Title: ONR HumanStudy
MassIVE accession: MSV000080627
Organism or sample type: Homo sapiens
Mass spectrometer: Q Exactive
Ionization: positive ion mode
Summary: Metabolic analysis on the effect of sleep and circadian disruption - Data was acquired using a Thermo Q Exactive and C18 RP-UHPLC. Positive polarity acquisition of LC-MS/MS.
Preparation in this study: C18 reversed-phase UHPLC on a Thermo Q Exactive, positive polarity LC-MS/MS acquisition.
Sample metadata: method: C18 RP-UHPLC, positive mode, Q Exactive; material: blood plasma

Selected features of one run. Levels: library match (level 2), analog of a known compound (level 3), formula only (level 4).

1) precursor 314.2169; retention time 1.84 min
59.050 (7, C3H7O+), 89.060 (100, C4H9O2+), 102.091 (45), 123.118 (11), 133.086 (66, C6H13O3+), 177.114 (11), 195.126 (6), 232.930 (6), 268.099 (9), 297.189 (33, C13H29O7+ (NH3 lost))
Call: Composition C13H32NO7+; not identified further. Class: Organooxygen compounds. (p = 1.00)

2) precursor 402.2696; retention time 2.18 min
86.097 (6), 87.045 (6, C4H7O2+), 89.060 (100, C4H9O2+), 133.086 (67, C6H13O3+), 134.091 (3), 145.179 (3), 177.115 (19, C11H15NO+•), 193.208 (3), 255.235 (3), 385.248 (5)
Call: C17H40NO9+; most likely C17H36O9 as [M+NH4]+. No structure assigned. Class: Organooxygen compounds. (p = 0.98).
Chance of each structure for C17H36O9 [M+NH4]+: COCCOCCOCCOCCOCCOCCOCCOCCO (0.23); OCCOCCOCCOCCCOCCOCCOCCOCCO (in silico) (0.06); OCCOCCOCCCOCCOCCOCCOCCOCCO (in silico) (0.03); something else (0.68)

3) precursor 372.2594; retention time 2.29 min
59.050 (19, C3H7O+), 89.060 (100, C4H9O2+), 103.076 (11, C5H11O2+), 133.086 (58, C6H13O3+), 134.090 (5), 147.103 (13, C7H15O3+), 177.114 (6), 191.131 (5), 211.757 (4), 355.235 (13, C16H35O8+ (NH3 lost))
Call: C16H38NO8+; most likely C16H34O8 as [M+NH4]+. No structure assigned. Class: Organooxygen compounds. (p = 0.99).
Chance of each structure for C16H34O8 [M+NH4]+: COCCOCCOCCOCCOCCOCCOCCOC (0.08); CC(O)COC(C)COCCOCCOCCOCCOCCO (in silico) (0.06); OCCCOCCOCCOCCOCCOCCOCCCO (0.04); something else (0.82)

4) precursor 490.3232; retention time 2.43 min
61.960 (6), 89.060 (100, C4H9O2+), 123.118 (9), 126.954 (8), 127.167 (7), 133.086 (60, C6H13O3+), 142.959 (6), 177.115 (15, C11H15NO+•), 202.109 (7), 438.504 (8)
Call: C21H48NO11+; most likely C21H44O11 as [M+NH4]+. No structure assigned. Class: Organooxygen compounds. (p = 0.96).
Chance of each structure for C21H44O11 [M+NH4]+: COCCOCCOCCOCCOCCOCCOCCOCCOCCOCCO (0.30); OCCOCCOCCOCCOCCCOCCOCCOCCOCCOCCO (in silico) (0.03); CC(O)COCCOCCOCCOCCOCCOCCOCCOCCOCCO (0.03); something else (0.64)

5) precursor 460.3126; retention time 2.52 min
59.050 (5, C3H7O+), 87.045 (4, C4H7O2+), 89.060 (100, C4H9O2+), 103.076 (9, C5H11O2+), 133.086 (65, C6H13O3+), 134.091 (5), 147.103 (8), 155.000 (4), 172.960 (4), 177.115 (16, C11H15NO+•)
Call: C20H46NO10+; most likely C20H42O10 as [M+NH4]+. No structure assigned. Class: Organooxygen compounds. (p = 0.98).
Chance of each structure for C20H42O10 [M+NH4]+: CC(O)COC(C)COCCOCCOCCOCCOCCOCCOCCO (in silico) (0.09); CC(CO)OCC(C)OCCOCCOCCOCCOCCOCCOCCO (in silico) (0.06); something else (0.85)

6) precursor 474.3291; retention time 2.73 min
59.050 (21, C3H7O+), 83.036 (5), 87.045 (5, C4H7O2+), 89.060 (100, C4H9O2+), 101.060 (5, C5H9O2+), 103.076 (10, C5H11O2+), 133.086 (66, C6H13O3+), 147.103 (10, C7H15O3+), 191.999 (5, CH6NO10+), 193.932 (5)
Call: C21H48NO10+; most likely C21H44O10 as [M+NH4]+. No structure assigned. Class: Organooxygen compounds. (p = 0.98).
Chance of each structure for C21H44O10 [M+NH4]+: CCOCCOCCOCCOCCOCCOCCOCCOCCOCCOC (0.12); something else (0.88)

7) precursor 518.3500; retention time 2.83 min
59.050 (9, C3H7O+), 87.045 (12, C4H7O2+), 89.060 (100, C4H9O2+), 122.035 (8), 133.086 (59, C6H13O3+), 147.103 (28), 184.074 (9), 244.128 (8), 273.126 (10), 299.064 (9)
Call: Composition C23H52NO11+; not identified further. Class: Organooxygen compounds. (p = 0.99)

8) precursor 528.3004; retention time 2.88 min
161.135 (32, C9H21S+), 255.214 (25, C16H31S+), 353.186 (37), 354.186 (11), 412.321 (75), 413.331 (28), 430.333 (49, C27H44NO3+ (H2O4S lost)), 510.290 (100, C27H44NO6S+ (H2O lost)), 511.291 (46), 528.300 (66, C27H46NO7S+ precursor)
Call: C27H46NO7S+; most likely C27H45NO7S as [M+H]+. No structure assigned. Class: Steroids and steroid derivatives. (p = 0.94)

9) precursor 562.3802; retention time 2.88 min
59.050 (13, C3H7O+), 70.066 (5), 87.045 (21, C4H7O2+), 89.060 (100, C4H9O2+), 103.076 (7, C5H11O2+), 133.086 (68, C6H13O3+), 147.103 (13), 177.114 (8), 340.036 (6), 527.229 (9)
Call: C25H56NO12+; most likely C25H52O12 as [M+NH4]+. No structure assigned. Class: Organooxygen compounds. (p = 0.98).
Chance of each structure for C25H52O12 [M+NH4]+: CC(C)OCCOCCOCCOCCOCCOCCOCCOCCOCCOCCOCCO (0.06); CCOCCOCCOCCOCCOCCOCCOCCOCCOCCOCCOCCOC (0.05); CC(COCCOCCOCCOCCOCCO)OCC(C)OCC(C)OCCOCCOCCO (in silico) (0.04); something else (0.85)

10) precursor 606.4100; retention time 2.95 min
59.050 (6, C3H7O+), 87.045 (12, C4H7O2+), 89.060 (100, C4H9O2+), 102.021 (6), 133.086 (60, C6H13O3+), 141.825 (6), 177.114 (9), 362.726 (6), 437.079 (7), 438.524 (6)
Call: C27H60NO13+; most likely C27H56O13 as [M+NH4]+. No structure assigned. Class: Organooxygen compounds. (p = 0.96)

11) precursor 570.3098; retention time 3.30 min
70.066 (27, C4H8N+), 161.134 (33), 255.215 (35, C16H31S+), 353.185 (34), 394.318 (31), 412.319 (76, C27H42NO2+), 430.339 (32), 510.288 (100, C27H44NO6S+ (C2H4O2 lost)), 511.301 (32), 570.311 (57, C29H48NO8S+ precursor)
Call: C29H48NO8S+; most likely C29H47NO8S as [M+H]+. No structure assigned. Class: Steroids and steroid derivatives. (p = 0.93)

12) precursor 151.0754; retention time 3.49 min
88.004 (17), 88.023 (11), 91.054 (10, C7H7+ (C2H4O2 lost)), 97.009 (11), 105.070 (10, C8H9+ (CH2O2 lost)), 107.085 (100, C8H11+ (CO2 lost)), 108.089 (10), 109.065 (8, C7H9O+ (C2H2O lost)), 128.019 (6), 151.075 (9, C9H11O2+ precursor)
Call: C9H11O2+; most likely C9H10O2 as [M+H]+. No structure assigned. Class: Benzene and substituted derivatives. (p = 0.98).
Chance of each structure for C9H10O2 [M+H]+: 3,4-Dimethylbenzoic acid, Cc1ccc(C(=O)O)cc1C (0.21); 2,3-dimethylbenzoic acid, Cc1cccc(C(=O)O)c1C (0.08); 3,5-dimethylbenzoic acid, Cc1cc(C)cc(C(=O)O)c1 (0.08); 2,4-dimethylbenzoic acid, Cc1ccc(C(=O)O)c(C)c1 (0.05); something else (0.58)

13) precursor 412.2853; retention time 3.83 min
76.040 (86, C2H6NO2+), 158.081 (38, C7H12NO3+), 199.148 (29, C15H19+), 209.133 (46, C16H17+), 213.164 (35, C16H21+), 227.143 (35, C16H19O+), 319.241 (51, C24H31+ (C2H7NO3 lost)), 337.252 (78, C24H33O+ (C2H5NO2 lost)), 338.254 (26), 412.283 (100, C26H38NO3+ precursor)
Call: Composition C26H38NO3+; not identified further. Class: Steroids and steroid derivatives. Possibly formed in the source. (p = 0.99)

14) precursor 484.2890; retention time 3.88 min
141.020 (23), 199.151 (12), 215.183 (13), 255.210 (100, C19H27+), 256.213 (28), 273.221 (60, C19H29O+), 274.229 (15, C19H30O+•), 291.231 (22, C19H31O2+), 412.291 (16), 413.297 (13)
Call: Composition C25H42NO8+; not identified further. Class: Steroids and steroid derivatives. (p = 1.00)

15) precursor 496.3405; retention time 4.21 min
83.086 (4), 86.093 (7), 86.097 (35, C5H12N+), 95.087 (5), 104.107 (100, C5H14NO+), 125.001 (8, C2H6O4P+), 184.076 (92, C12H10NO+), 185.078 (5), 478.338 (5)
Call: [M]+ of LPC 16:0, C24H51NO7P; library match, given at the level the spectrum supports. Class: lysophosphatidylcholine.

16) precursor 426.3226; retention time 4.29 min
95.086 (6, C7H11+), 123.118 (4), 159.118 (6), 213.166 (5), 303.275 (4), 355.263 (100, C24H35O2+ (H9NO3 lost)), 356.272 (23, C24H36O2+•), 357.272 (5), 373.281 (26), 374.281 (8)
Call: Composition C24H44NO5+; not identified further. Class: Steroids and steroid derivatives. (p = 1.00)

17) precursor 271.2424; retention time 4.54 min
81.071 (23, C6H9+), 95.085 (35, C7H11+), 107.087 (24, C8H11+), 109.101 (39, C8H13+), 121.103 (20), 135.118 (22), 149.133 (28, C11H17+), 161.135 (24), 215.180 (29, C16H23+ (C4H8 lost)), 271.242 (100, C20H31+ precursor)
Call: Composition C20H31+; not identified further. (p = 1.00)

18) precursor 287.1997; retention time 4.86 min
149.062 (17), 163.076 (17, C10H11O2+), 184.073 (19), 191.107 (100, C12H15O2+ (C7H12 lost)), 192.110 (15), 205.122 (79, C13H17O2+ (C6H10 lost)), 206.129 (13, C13H18O2+•), 217.122 (47, C14H17O2+ (C5H10 lost)), 245.153 (31, C16H21O2+ (C3H6 lost)), 287.200 (38, C19H27O2+ precursor)
Call: Composition C19H27O2+; not identified further. Class: Prenol lipids. (p = 0.99)

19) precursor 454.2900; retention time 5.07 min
57.070 (11, C4H9+), 62.060 (24, C2H8NO+), 71.086 (9, C5H11+), 85.101 (6, C6H13+), 95.085 (7, C7H11+), 109.101 (4, C8H13+), 155.010 (7, C3H8O5P+), 282.278 (9, C18H36NO+), 313.272 (100, C19H37O3+), 314.276 (26)
Call: [M+H]+ of LPE 16:0, C21H44NO7P; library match, given at the level the spectrum supports. Belongs to lysophosphatidylethanolamine.

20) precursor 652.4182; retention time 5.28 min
60.081 (2), 86.096 (10, C5H12N+), 125.000 (4, C2H6O4P+), 184.073 (100, C5H15NO4P+), 185.077 (11), 186.078 (2)
Call: Composition C32H63NO10P+; not identified further. Class: Glycerophospholipids. (p = 0.99)

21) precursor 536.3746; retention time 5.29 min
60.081 (6, C3H10N+), 86.096 (20, C5H12N+), 104.107 (100, C5H14NO+), 105.110 (5), 125.000 (6, C2H6O4P+), 184.051 (3), 184.073 (98, C5H15NO4P+), 185.077 (6), 518.364 (4, C27H53NO6P+ (H2O lost)), 536.370 (13, C27H55NO7P+ precursor)
Call: C27H55NO7P+; most likely C27H54NO7P as [M+H]+. No structure assigned. Class: Glycerophospholipids. (p = 0.97).
Chance of each structure for C27H54NO7P [M+H]+: CCCCCCC1CC1CCCCCCCCCC(=O)OCC(O)COP(=O)([O-])OCC[N+](C)(C)C (0.13); something else (0.87)

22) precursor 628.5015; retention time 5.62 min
57.070 (22, C4H9+), 71.086 (19, C5H11+), 81.071 (15, C6H9+), 85.101 (16, C6H13+), 89.060 (100, C4H9O2+), 95.086 (15, C7H11+), 133.086 (51, C6H13O3+), 177.112 (18, C8H17O4+), 184.076 (12, C12H10NO+), 279.230 (16, C18H31O2+)
Call: C32H70NO10+; most likely C32H66O10 as [M+NH4]+. No structure assigned. Class: Organooxygen compounds. (p = 0.94).
Chance of each structure for C32H66O10 [M+NH4]+: CCCCCCCCCCCCCCOCCOCCOCCOCCOCCOCCOCCOCCOCCO (0.50); something else (0.50)

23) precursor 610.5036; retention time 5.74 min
67.054 (64, C5H7+), 81.070 (98, C6H9+), 83.085 (38, C6H11+), 95.085 (100, C7H11+), 97.101 (39, C7H13+), 109.101 (44, C8H13+), 121.101 (39, C9H13+), 123.117 (43, C9H15+), 147.117 (46, C11H15+), 279.231 (69, C18H31O2+)
Call: Composition C36H68NO6+; not identified further. (p = 0.92)

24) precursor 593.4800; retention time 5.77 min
67.054 (66, C5H7+), 69.070 (61, C5H9+), 73.065 (59, C4H9O+), 81.070 (100, C6H9+), 83.086 (43, C6H11+), 93.070 (42, C7H9+), 95.085 (96, C7H11+), 97.101 (64, C7H13+), 109.101 (65, C8H13+), 121.101 (62, C9H13+)
Call: Composition C36H65O6+; not identified further. Class: Fatty Acyls. (p = 0.99)

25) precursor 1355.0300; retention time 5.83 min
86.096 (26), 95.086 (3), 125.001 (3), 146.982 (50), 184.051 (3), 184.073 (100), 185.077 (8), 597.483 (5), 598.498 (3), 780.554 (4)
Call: Not annotated.

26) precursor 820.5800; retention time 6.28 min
67.055 (3), 86.096 (46, C5H12N+), 87.100 (4), 125.001 (3), 146.982 (50), 184.073 (100, C5H15NO4P+), 185.080 (4, C9H13O4+), 369.395 (2), 483.208 (2), 637.490 (2)
Call: C47H83NO8P+; most likely C47H82NO8P as [M+H]+. No structure assigned. Class: Glycerophospholipids. (p = 0.92)

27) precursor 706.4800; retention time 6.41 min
50.904 (6), 57.071 (5, C4H9+), 71.086 (11, C5H11+), 73.029 (43, C3H5O2+), 86.097 (9, C5H12N+), 184.073 (100, C5H15NO4P+), 191.888 (7), 333.788 (7)
Call: ether phosphatidylcholine; PC O-32:7; C40H68NO7P; [M+H]+.

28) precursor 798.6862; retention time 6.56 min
86.096 (5), 184.073 (34), 250.252 (10, C17H32N+), 252.268 (9, C17H34N+), 264.241 (6), 264.268 (100, C18H34N+), 265.271 (24), 282.279 (9, C18H36NO+), 600.617 (3), 618.630 (5)
Call: Fragments are those of a hexosylceramide. Mass fits HexCer 18:1;O2/23:0, C47H91NO8, as [M+H]+.

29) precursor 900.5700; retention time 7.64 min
57.071 (4), 67.055 (3), 71.086 (4), 81.070 (4, C6H9+), 86.096 (52, C5H12N+), 95.086 (10, C7H11+), 146.982 (100, C2H5NaO4P+), 184.076 (14, C12H10NO+), 649.513 (14), 650.525 (7)
Call: Composition C49H84NNaO10P+; not identified further. This ion alone may not settle the call. (p = 0.92)
